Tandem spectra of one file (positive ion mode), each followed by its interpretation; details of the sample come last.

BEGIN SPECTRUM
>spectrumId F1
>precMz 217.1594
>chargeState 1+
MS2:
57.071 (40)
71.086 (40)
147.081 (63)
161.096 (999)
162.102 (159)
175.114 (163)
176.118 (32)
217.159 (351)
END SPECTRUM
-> The ion is C15H21O+. Estimated probability 1.00. Retention 4.6 min.
Fragment ions: 147.081 = C10H11O+; 161.096 = C11H13O+; 217.159 = C15H21O+ precursor

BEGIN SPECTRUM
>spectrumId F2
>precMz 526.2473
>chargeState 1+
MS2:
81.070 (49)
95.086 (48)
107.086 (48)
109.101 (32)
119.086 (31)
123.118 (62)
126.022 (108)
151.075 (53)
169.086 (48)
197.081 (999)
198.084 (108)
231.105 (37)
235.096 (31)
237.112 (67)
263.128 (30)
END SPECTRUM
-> Not annotated. Retention 4.7 min.

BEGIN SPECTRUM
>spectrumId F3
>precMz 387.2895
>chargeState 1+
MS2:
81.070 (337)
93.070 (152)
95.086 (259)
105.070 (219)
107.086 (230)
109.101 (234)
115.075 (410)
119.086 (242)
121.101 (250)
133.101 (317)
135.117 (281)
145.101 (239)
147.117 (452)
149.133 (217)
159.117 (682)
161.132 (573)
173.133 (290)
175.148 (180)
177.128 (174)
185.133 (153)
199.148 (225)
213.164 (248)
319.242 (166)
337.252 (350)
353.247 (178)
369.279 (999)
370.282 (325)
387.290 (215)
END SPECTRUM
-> The ion is C25H39O3+. Likely class: Steroids and steroid derivatives. Estimated probability 1.00. Retention 4.7 min.
Fragment ions: 81.070 = C6H9+; 93.070 = C7H9+; 95.086 = C7H11+; 105.070 = C8H9+; 107.086 = C8H11+; 109.101 = C8H13+; 115.075 = C6H11O2+; 119.086 = C9H11+; 121.101 = C9H13+; 133.101 = C10H13+; 135.117 = C10H15+; 145.101 = C11H13+; 147.117 = C11H15+; 149.133 = C11H17+; 159.117 = C12H15+; 161.132 = C12H17+; 173.133 = C13H17+; 175.148 = C13H19+; 177.128 = C12H17O+; 185.133 = C14H17+; 199.148 = C15H19+; 213.164 = C16H21+; 319.242 = C24H31+; 337.252 = C24H33O+; 353.247 = C24H33O2+; 369.279 = C25H37O2+; 387.290 = C25H39O3+ precursor

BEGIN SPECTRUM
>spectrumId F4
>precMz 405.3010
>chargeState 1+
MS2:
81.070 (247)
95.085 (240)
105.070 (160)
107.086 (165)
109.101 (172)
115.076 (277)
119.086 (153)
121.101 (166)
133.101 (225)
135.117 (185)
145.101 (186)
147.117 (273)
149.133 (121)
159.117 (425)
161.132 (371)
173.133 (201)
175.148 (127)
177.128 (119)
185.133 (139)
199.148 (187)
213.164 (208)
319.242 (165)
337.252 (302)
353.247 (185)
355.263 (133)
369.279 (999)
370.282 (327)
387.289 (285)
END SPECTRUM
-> The ion is C25H41O4+. Likely class: Steroids and steroid derivatives. Estimated probability 1.00. Retention 4.7 min.
Fragment ions: 81.070 = C6H9+; 95.085 = C7H11+; 105.070 = C8H9+; 107.086 = C8H11+; 109.101 = C8H13+; 115.076 = C6H11O2+; 119.086 = C9H11+; 121.101 = C9H13+; 133.101 = C10H13+; 135.117 = C10H15+; 145.101 = C11H13+; 147.117 = C11H15+; 149.133 = C11H17+; 159.117 = C12H15+; 161.132 = C12H17+; 173.133 = C13H17+; 175.148 = C13H19+; 177.128 = C12H17O+; 185.133 = C14H17+; 199.148 = C15H19+; 213.164 = C16H21+; 319.242 = C24H31+; 337.252 = C24H33O+; 353.247 = C24H33O2+; 355.263 = C24H35O2+; 369.279 = C25H37O2+; 387.289 = C25H39O3+

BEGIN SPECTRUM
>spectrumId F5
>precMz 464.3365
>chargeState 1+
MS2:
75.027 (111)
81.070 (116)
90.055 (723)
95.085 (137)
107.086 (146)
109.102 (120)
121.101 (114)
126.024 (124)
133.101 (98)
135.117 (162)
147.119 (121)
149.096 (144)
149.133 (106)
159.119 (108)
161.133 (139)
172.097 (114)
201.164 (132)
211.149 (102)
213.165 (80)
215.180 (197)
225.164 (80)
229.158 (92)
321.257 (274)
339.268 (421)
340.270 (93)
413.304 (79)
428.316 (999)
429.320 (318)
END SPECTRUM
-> Level 2: Ala-DCA | C27H45NO5 | [M+H]+ | CC(NC(=O)CCC(C)C1CCC2C3CCC4CC(O)CCC4(C)C3CC(O)C12C)C(=O)O The spectrum does not separate it from Ala-HDCA (CC(NC(=O)CCC(C)C1CCC2C3CC(O)C4CC(O)CCC4(C)C3CCC12C)C(=O)O). Retention 4.7 min.
Fragment ions: 81.070 = C6H9+; 90.055 = C3H8NO2+; 95.085 = C7H11+; 107.086 = C8H11+; 121.101 = C9H13+; 133.101 = C10H13+; 135.117 = C10H15+; 149.133 = C11H17+; 161.133 = C12H17+; 172.097 = C8H14NO3+; 201.164 = C15H21+; 211.149 = C16H19+; 213.165 = C16H21+; 215.180 = C16H23+; 225.164 = C17H21+; 229.158 = C16H21O+; 321.257 = C24H33+; 339.268 = C24H35O+; 428.316 = C27H42NO3+

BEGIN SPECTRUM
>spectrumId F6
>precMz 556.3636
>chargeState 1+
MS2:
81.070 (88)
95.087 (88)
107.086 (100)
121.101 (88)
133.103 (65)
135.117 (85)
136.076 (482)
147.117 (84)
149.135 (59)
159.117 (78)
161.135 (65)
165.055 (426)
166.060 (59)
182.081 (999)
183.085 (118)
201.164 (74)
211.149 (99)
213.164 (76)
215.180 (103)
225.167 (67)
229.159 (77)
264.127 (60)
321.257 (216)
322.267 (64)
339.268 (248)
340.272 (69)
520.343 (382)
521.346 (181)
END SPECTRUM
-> Level 2: Tyr-DCA | C33H49NO6 | [M+H]+ | C1CC(O)CC2CCC3C(CC(O)C4(C)C(C(C)CCC(=O)NC(Cc5ccc(O)cc5)C(=O)O)CCC34)C12C Ambiguous: Tyr-HDCA (CC(CCC(=O)NC(Cc1ccc(O)cc1)C(=O)O)C1CCC2C3CC(O)C4CC(O)CCC4(C)C3CCC12C) fits too. Retention 4.8 min.
Fragment ions: 81.070 = C6H9+; 95.087 = C7H11+; 107.086 = C8H11+; 121.101 = C9H13+; 135.117 = C10H15+; 136.076 = C8H10NO+; 147.117 = C11H15+; 159.117 = C12H15+; 165.055 = C9H9O3+; 182.081 = C9H12NO3+; 201.164 = C15H21+; 211.149 = C16H19+; 213.164 = C16H21+; 215.180 = C16H23+; 229.159 = C16H21O+; 321.257 = C24H33+; 339.268 = C24H35O+; 520.343 = C33H46NO4+

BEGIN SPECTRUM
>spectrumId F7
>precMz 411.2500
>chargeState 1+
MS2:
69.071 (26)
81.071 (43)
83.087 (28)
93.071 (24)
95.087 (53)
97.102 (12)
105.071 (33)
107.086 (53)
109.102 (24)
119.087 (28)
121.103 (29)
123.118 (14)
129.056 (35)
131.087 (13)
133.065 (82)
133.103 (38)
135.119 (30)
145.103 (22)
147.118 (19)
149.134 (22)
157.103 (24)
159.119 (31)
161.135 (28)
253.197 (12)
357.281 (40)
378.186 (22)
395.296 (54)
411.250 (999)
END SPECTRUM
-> The ion is C24H36NaO4+. This ion alone may not settle the call. Estimated probability 0.92. Retention 4.9 min.
Fragment ions: 69.071 = C5H9+; 81.071 = C6H9+; 83.087 = C6H11+; 93.071 = C7H9+; 95.087 = C7H11+; 97.102 = C7H13+; 105.071 = C8H9+; 107.086 = C8H11+; 109.102 = C8H13+; 123.118 = C9H15+; 133.065 = C9H9O+; 147.118 = C11H15+; 149.134 = C11H17+; 253.197 = C19H25+; 411.250 = C24H36NaO4+ precursor

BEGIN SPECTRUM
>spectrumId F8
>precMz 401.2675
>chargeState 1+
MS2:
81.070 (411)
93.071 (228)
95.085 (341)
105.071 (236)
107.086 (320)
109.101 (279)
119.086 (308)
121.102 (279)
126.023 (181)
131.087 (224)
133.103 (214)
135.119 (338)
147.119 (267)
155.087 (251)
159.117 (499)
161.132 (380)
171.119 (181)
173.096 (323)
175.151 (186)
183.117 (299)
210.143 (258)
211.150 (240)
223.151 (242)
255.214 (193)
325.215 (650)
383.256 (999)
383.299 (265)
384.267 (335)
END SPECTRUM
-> The ion is C25H37O4+. Estimated probability 0.99. Retention 4.9 min.
Candidates for C25H36O4 [M+H]+, with the chance of each: Neocyclocitrinol C, CC(=CC(O)C(C)O)C1CCC2C3=CC(=O)C4CC(=CCC(O)C4)C3CCC12C 10%; Cyclocitrinol, CC(O)C=CC(C)(O)C1CCC2C3=CC(=O)C4CC(=CCC(O)C4)C3CCC21C 9%; Isocyclocitrinol B, CC=CC(O)C(C)(O)C1CCC2C3=CC(=O)C4CC(=CCC(O)C4)C3CCC21C 5%; not listed 76%
Fragment ions: 81.070 = C6H9+; 93.071 = C7H9+; 95.085 = C7H11+; 105.071 = C8H9+; 107.086 = C8H11+; 109.101 = C8H13+; 119.086 = C9H11+; 121.102 = C9H13+; 159.117 = C12H15+; 161.132 = C12H17+; 173.096 = C12H13O+; 183.117 = C14H15+; 325.215 = C22H29O2+; 383.256 = C25H35O3+; 384.267 = C25H36O3+•

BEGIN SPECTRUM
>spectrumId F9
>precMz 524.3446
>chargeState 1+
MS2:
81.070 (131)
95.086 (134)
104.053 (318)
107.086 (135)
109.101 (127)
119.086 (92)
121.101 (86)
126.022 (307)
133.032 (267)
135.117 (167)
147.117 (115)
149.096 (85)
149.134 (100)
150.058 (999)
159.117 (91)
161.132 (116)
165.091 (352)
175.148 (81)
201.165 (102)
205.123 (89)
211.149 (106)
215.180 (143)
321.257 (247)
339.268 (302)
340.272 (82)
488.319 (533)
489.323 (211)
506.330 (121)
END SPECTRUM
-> Likely formula C29H49NO5S ([M+H]+, ion C29H50NO5S+). Estimated probability 0.95. Retention 5.0 min.
Candidates for C29H49NO5S [M+H]+, with the chance of each: Met-DCA, CSCCC(NC(=O)CCC(C)C1CCC2C3CCC4CC(O)CCC4(C)C3CC(O)C12C)C(=O)O 22%; not listed 78%
Fragment ions: 81.070 = C6H9+; 95.086 = C7H11+; 104.053 = C4H10NS+; 107.086 = C8H11+; 109.101 = C8H13+; 119.086 = C9H11+; 121.101 = C9H13+; 126.022 = C2H8NO3S+; 133.032 = C5H9O2S+; 135.117 = C10H15+; 147.117 = C11H15+; 149.096 = C10H13O+; 150.058 = C5H12NO2S+; 159.117 = C12H15+; 161.132 = C12H17+; 165.091 = C10H13O2+; 175.148 = C13H19+; 201.165 = C15H21+; 205.123 = C13H17O2+; 211.149 = C16H19+; 215.180 = C16H23+; 339.268 = C24H35O+; 488.319 = C29H46NO3S+; 506.330 = C29H48NO4S+

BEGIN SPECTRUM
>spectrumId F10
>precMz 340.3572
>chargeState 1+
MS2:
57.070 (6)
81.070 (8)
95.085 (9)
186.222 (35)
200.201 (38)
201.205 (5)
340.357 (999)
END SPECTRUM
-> The ion is C22H46NO+. Estimated probability 1.00. Retention 5.0 min.
Fragment ions: 57.070 = C4H9+; 81.070 = C6H9+; 95.085 = C7H11+; 186.222 = C12H28N+; 200.201 = C12H26NO+; 340.357 = C22H46NO+ precursor

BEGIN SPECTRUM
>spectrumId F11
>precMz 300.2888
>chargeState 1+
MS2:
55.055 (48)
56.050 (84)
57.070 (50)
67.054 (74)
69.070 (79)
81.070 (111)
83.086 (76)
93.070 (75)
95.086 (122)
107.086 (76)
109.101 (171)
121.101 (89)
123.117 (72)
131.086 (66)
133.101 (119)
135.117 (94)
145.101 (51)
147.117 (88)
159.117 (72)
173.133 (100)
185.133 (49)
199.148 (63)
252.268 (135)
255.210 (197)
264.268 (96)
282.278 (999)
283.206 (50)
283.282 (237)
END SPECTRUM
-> C18H37NO2, [M+H]+: SPB 18:1;O2 or an isomer (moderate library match). The places of the oxygens and of any double bond are not determined. Retention 5.0 min.
Fragment ions: 55.055 = C4H7+; 56.050 = C3H6N+; 57.070 = C4H9+; 67.054 = C5H7+; 69.070 = C5H9+; 81.070 = C6H9+; 83.086 = C6H11+; 93.070 = C7H9+; 95.086 = C7H11+; 107.086 = C8H11+; 109.101 = C8H13+; 121.101 = C9H13+; 123.117 = C9H15+; 135.117 = C10H15+; 252.268 = C17H34N+; 264.268 = C18H34N+; 282.278 = C18H36NO+

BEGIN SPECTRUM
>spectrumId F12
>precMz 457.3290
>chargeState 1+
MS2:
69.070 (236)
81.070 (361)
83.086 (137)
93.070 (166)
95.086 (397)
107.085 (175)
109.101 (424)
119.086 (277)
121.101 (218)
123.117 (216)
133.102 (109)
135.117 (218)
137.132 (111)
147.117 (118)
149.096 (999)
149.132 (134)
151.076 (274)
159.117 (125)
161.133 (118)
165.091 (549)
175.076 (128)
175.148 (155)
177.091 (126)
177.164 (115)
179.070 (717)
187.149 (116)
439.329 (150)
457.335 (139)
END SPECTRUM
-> The ion is C29H45O4+. Estimated probability 0.99. Retention 5.2 min.
Fragment ions: 69.070 = C5H9+; 81.070 = C6H9+; 83.086 = C6H11+; 93.070 = C7H9+; 95.086 = C7H11+; 107.085 = C8H11+; 109.101 = C8H13+; 119.086 = C9H11+; 121.101 = C9H13+; 123.117 = C9H15+; 133.102 = C10H13+; 135.117 = C10H15+; 137.132 = C10H17+; 147.117 = C11H15+; 149.096 = C10H13O+; 149.132 = C11H17+; 151.076 = C9H11O2+; 159.117 = C12H15+; 161.133 = C12H17+; 165.091 = C10H13O2+; 175.076 = C11H11O2+; 175.148 = C13H19+; 177.091 = C11H13O2+; 177.164 = C13H21+; 179.070 = C10H11O3+; 187.149 = C14H19+; 457.335 = C29H45O4+ precursor

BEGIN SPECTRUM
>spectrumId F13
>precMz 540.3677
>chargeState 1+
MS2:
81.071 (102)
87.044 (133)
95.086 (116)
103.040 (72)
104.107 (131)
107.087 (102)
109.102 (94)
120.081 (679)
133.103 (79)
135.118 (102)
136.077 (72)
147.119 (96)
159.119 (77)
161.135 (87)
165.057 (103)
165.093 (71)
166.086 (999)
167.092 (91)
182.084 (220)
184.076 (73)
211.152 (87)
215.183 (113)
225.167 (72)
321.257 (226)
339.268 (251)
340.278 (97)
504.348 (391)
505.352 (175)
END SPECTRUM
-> Level 2: Phenylalanine conjugated chenodeoxycholic acid | C33H49NO5 | [M+H]+ | CC(CCC(=O)NC(Cc1ccccc1)C(=O)O)C1CCC2C3C(O)CC4CC(O)CCC4(C)C3CCC12C. Retention 5.2 min.
Fragment ions: 81.071 = C6H9+; 95.086 = C7H11+; 104.107 = C5H14NO+; 107.087 = C8H11+; 109.102 = C8H13+; 120.081 = C8H10N+ phenylalanine immonium; 165.057 = C12H7N+•; 166.086 = C9H12NO2+; 321.257 = C24H33+; 339.268 = C24H35O+; 504.348 = C33H46NO3+

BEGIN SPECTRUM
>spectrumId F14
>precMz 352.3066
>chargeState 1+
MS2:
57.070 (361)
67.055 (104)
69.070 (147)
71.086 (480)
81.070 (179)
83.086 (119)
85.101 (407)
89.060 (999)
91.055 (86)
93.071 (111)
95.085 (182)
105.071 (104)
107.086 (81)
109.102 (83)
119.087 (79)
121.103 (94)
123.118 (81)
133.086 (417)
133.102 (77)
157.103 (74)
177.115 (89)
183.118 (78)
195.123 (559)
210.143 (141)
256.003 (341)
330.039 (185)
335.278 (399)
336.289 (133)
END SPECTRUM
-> Likely formula C18H38O5 ([M+NH4]+, ion C18H42NO5+). Likely class: Organooxygen compounds. Estimated probability 0.97. Retention 5.2 min.
Candidates for C18H38O5 [M+NH4]+, with the chance of each: 2-[2-[2-(2-decoxyethoxy)ethoxy]ethoxy]ethanol, CCCCCCCCCCOCCOCCOCCOCCO 44%; 2-[2-[2-[2-(8-methylnonoxy)ethoxy]ethoxy]ethoxy]ethanol, CC(C)CCCCCCCOCCOCCOCCOCCO 4%; not listed 52%
Fragment ions: 57.070 = C4H9+; 67.055 = C5H7+; 69.070 = C5H9+; 71.086 = C5H11+; 81.070 = C6H9+; 83.086 = C6H11+; 85.101 = C6H13+; 91.055 = C7H7+; 93.071 = C7H9+; 95.085 = C7H11+; 105.071 = C8H9+; 107.086 = C8H11+; 109.102 = C8H13+; 119.087 = C9H11+; 195.123 = C8H19O5+; 335.278 = C18H39O5+

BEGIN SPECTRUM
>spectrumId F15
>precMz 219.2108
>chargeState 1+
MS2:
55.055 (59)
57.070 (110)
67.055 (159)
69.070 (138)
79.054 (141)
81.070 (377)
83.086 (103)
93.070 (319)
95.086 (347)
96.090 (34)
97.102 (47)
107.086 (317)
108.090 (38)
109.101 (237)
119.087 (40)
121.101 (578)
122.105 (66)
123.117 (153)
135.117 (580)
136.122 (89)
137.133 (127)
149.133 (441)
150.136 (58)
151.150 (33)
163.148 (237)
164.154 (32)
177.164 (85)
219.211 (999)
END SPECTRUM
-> The ion is C16H27+. Estimated probability 1.00. Retention 5.2 min.
Fragment ions: 55.055 = C4H7+; 57.070 = C4H9+; 67.055 = C5H7+; 69.070 = C5H9+; 79.054 = C6H7+; 81.070 = C6H9+; 83.086 = C6H11+; 93.070 = C7H9+; 95.086 = C7H11+; 97.102 = C7H13+; 107.086 = C8H11+; 109.101 = C8H13+; 121.101 = C9H13+; 123.117 = C9H15+; 135.117 = C10H15+; 137.133 = C10H17+; 149.133 = C11H17+; 163.148 = C12H19+; 177.164 = C13H21+; 219.211 = C16H27+ precursor

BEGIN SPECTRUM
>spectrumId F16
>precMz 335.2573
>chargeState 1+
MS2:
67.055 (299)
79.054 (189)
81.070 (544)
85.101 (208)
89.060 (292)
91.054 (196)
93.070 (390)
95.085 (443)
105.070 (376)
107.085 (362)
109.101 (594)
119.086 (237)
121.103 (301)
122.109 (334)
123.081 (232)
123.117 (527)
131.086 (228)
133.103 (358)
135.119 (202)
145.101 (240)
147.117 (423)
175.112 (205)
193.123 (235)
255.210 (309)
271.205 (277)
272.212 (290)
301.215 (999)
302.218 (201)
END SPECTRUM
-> The ion is C21H35O3+. Estimated probability 0.98. Retention 5.3 min.
Candidates for C21H34O3 [M+H]+, with the chance of each: CCOC12CCC3C(CCC4C(C)(C)CCCC43C)(C1)OC(=O)C2 5%; Siegesmethyletheric acid, COCC1CC23CCC4C(C)(C(=O)O)CCCC4(C)C2CCC1C3 4%; COC1(OC)CCC2(C)C(CCC3C4CCC(=O)C4(C)CCC32)C1 3%; not listed 88%
Fragment ions: 67.055 = C5H7+; 79.054 = C6H7+; 81.070 = C6H9+; 85.101 = C6H13+; 91.054 = C7H7+; 93.070 = C7H9+; 95.085 = C7H11+; 105.070 = C8H9+; 107.085 = C8H11+; 109.101 = C8H13+; 119.086 = C9H11+; 123.081 = C8H11O+; 123.117 = C9H15+; 131.086 = C10H11+; 145.101 = C11H13+; 147.117 = C11H15+; 175.112 = C12H15O+; 193.123 = C12H17O2+; 255.210 = C19H27+; 271.205 = C19H27O+; 272.212 = C19H28O+•; 301.215 = C20H29O2+

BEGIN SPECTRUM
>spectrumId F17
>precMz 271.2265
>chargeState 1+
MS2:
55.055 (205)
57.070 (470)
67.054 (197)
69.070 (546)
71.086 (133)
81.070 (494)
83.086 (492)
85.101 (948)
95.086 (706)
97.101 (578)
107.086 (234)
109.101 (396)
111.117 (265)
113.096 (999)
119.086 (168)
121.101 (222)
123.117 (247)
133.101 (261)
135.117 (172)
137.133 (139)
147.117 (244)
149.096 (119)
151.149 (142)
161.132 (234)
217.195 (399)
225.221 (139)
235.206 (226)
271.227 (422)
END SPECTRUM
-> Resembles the [M+H-H2O]+ spectrum of 9,10-Dihydroxystearic acid (CCCCCCCCC(O)C(O)CCCCCCCC(=O)O, m/z 299.2581); the precursor differs by -C2H4. Ion formula C16H31O3+. Treat the relationship as a lead only. Retention 5.3 min.
Fragment ions: 55.055 = C4H7+; 57.070 = C4H9+; 67.054 = C5H7+; 69.070 = C5H9+; 71.086 = C5H11+; 81.070 = C6H9+; 83.086 = C6H11+; 85.101 = C6H13+; 95.086 = C7H11+; 97.101 = C7H13+; 109.101 = C8H13+; 111.117 = C8H15+; 113.096 = C7H13O+; 119.086 = C9H11+; 123.117 = C9H15+; 133.101 = C10H13+; 147.117 = C11H15+; 217.195 = C16H25+; 225.221 = C15H29O+; 235.206 = C16H27O+; 271.227 = C16H31O3+ precursor

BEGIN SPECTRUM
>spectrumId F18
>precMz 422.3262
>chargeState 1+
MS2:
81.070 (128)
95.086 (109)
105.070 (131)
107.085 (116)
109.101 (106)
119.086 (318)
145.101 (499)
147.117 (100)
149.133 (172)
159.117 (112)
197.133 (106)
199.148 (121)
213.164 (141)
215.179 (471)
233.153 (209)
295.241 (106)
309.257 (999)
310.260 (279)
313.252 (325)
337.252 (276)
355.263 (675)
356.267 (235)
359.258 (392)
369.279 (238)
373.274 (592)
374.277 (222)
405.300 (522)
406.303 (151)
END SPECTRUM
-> The ion is C25H44NO4+. Likely class: Steroids and steroid derivatives. Estimated probability 1.00. Retention 5.3 min.
Fragment ions: 81.070 = C6H9+; 95.086 = C7H11+; 105.070 = C8H9+; 107.085 = C8H11+; 109.101 = C8H13+; 119.086 = C9H11+; 145.101 = C11H13+; 147.117 = C11H15+; 149.133 = C11H17+; 159.117 = C12H15+; 197.133 = C15H17+; 199.148 = C15H19+; 213.164 = C16H21+; 215.179 = C16H23+; 233.153 = C15H21O2+; 295.241 = C22H31+; 309.257 = C23H33+; 313.252 = C22H33O+; 337.252 = C24H33O+; 355.263 = C24H35O2+; 359.258 = C23H35O3+; 369.279 = C25H37O2+; 373.274 = C24H37O3+; 405.300 = C25H41O4+

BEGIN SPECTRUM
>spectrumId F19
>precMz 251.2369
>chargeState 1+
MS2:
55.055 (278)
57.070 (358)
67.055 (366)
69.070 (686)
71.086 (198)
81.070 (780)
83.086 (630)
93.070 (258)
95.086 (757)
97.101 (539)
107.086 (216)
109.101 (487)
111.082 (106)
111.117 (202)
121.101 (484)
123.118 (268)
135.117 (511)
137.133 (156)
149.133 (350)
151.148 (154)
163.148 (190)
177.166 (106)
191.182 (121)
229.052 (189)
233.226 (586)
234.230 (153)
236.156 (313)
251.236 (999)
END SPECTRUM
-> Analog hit: FA 16:1 | [M+H-H2O]+ | delta +14.0157 | +CH2. That gives C17H31O+. Most simply one more CH2 (methylated form or homolog), position undetermined. Retention 5.4 min.
Fragment ions: 55.055 = C4H7+; 57.070 = C4H9+; 67.055 = C5H7+; 69.070 = C5H9+; 71.086 = C5H11+; 81.070 = C6H9+; 83.086 = C6H11+; 93.070 = C7H9+; 95.086 = C7H11+; 97.101 = C7H13+; 107.086 = C8H11+; 109.101 = C8H13+; 111.082 = C7H11O+; 111.117 = C8H15+; 121.101 = C9H13+; 135.117 = C10H15+; 137.133 = C10H17+; 149.133 = C11H17+; 151.148 = C11H19+; 163.148 = C12H19+; 233.226 = C17H29+; 251.236 = C17H31O+ precursor

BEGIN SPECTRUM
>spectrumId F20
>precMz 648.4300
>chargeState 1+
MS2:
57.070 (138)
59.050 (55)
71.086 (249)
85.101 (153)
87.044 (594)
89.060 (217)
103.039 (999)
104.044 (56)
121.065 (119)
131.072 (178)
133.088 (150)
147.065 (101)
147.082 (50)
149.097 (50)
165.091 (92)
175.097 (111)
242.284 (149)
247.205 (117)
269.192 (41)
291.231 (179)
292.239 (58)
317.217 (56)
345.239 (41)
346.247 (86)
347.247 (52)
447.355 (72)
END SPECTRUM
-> Likely formula C33H58O11 ([M+NH4]+, ion C33H62NO11+). Estimated probability 0.98. Retention 5.5 min.
Candidates for C33H58O11 [M+NH4]+, with the chance of each: CCCCCCCCCc1ccc(OCCOCCOCCOCCOCCOCCOCCOCCOCC(=O)O)cc1 (in silico) 11%; CCC(C)CCC(CC)c1ccc(OCCOCCOCCOCCOCCOCCOCCOCCOCC(=O)O)cc1 5%; not listed 84%
Fragment ions: 57.070 = C4H9+; 59.050 = C3H7O+; 71.086 = C5H11+; 85.101 = C6H13+; 87.044 = C4H7O2+; 89.060 = C4H9O2+; 103.039 = C4H7O3+; 121.065 = C8H9O+; 147.065 = C6H11O4+; 149.097 = C10H13O+; 165.091 = C10H13O2+; 175.097 = C8H15O4+; 242.284 = C16H36N+; 247.205 = C17H27O+; 291.231 = C19H31O2+

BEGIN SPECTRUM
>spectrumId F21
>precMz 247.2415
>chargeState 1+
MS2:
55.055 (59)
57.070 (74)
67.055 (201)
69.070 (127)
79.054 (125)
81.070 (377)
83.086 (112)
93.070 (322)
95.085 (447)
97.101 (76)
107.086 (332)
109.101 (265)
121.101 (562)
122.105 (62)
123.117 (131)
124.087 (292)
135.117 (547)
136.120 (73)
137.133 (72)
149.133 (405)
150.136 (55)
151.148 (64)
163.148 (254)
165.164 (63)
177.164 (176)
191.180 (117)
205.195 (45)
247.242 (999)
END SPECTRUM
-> The ion is C18H31+. Estimated probability 1.00. Retention 5.5 min.
Fragment ions: 55.055 = C4H7+; 57.070 = C4H9+; 67.055 = C5H7+; 69.070 = C5H9+; 79.054 = C6H7+; 81.070 = C6H9+; 83.086 = C6H11+; 93.070 = C7H9+; 95.085 = C7H11+; 97.101 = C7H13+; 107.086 = C8H11+; 109.101 = C8H13+; 121.101 = C9H13+; 123.117 = C9H15+; 135.117 = C10H15+; 137.133 = C10H17+; 149.133 = C11H17+; 151.148 = C11H19+; 163.148 = C12H19+; 165.164 = C12H21+; 177.164 = C13H21+; 191.180 = C14H23+; 205.195 = C15H25+; 247.242 = C18H31+ precursor

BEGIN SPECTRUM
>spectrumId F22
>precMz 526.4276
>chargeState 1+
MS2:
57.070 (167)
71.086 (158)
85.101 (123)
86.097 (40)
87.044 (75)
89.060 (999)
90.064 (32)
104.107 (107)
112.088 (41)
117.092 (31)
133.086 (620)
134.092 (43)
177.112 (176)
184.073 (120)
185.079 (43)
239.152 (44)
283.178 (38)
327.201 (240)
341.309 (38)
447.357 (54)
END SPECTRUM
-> Likely formula C27H56O8 ([M+NH4]+, ion C27H60NO8+). Estimated probability 0.94. Retention 5.6 min.
Candidates for C27H56O8 [M+NH4]+, with the chance of each: CCCCCCCCCCCCCOCCOCCOCCOCCOCCOCCOCCO 19%; CCCCCCCCCCCC(C)OCCOCCOCCOCCOCCOCCOCCO (in silico) 10%; not listed 71%
Fragment ions: 57.070 = C4H9+; 71.086 = C5H11+; 85.101 = C6H13+; 87.044 = C4H7O2+; 184.073 = C9H12O4+•; 327.201 = C14H31O8+

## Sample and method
Organism or sample type: Mus musculus
Acquired on: Q Exactive
Preparation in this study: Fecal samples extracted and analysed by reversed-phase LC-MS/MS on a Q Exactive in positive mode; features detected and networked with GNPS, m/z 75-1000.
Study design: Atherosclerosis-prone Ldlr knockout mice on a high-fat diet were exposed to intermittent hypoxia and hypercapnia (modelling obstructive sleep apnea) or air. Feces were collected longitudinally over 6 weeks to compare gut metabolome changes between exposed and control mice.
Time: age 13.5 weeks
Method: RPLC positive mode Q Exactive
Medium: high-fat diet
Health: healthy
Material: feces
Treatment: air (control)
Genotype: Ldlr knockout
Dataset: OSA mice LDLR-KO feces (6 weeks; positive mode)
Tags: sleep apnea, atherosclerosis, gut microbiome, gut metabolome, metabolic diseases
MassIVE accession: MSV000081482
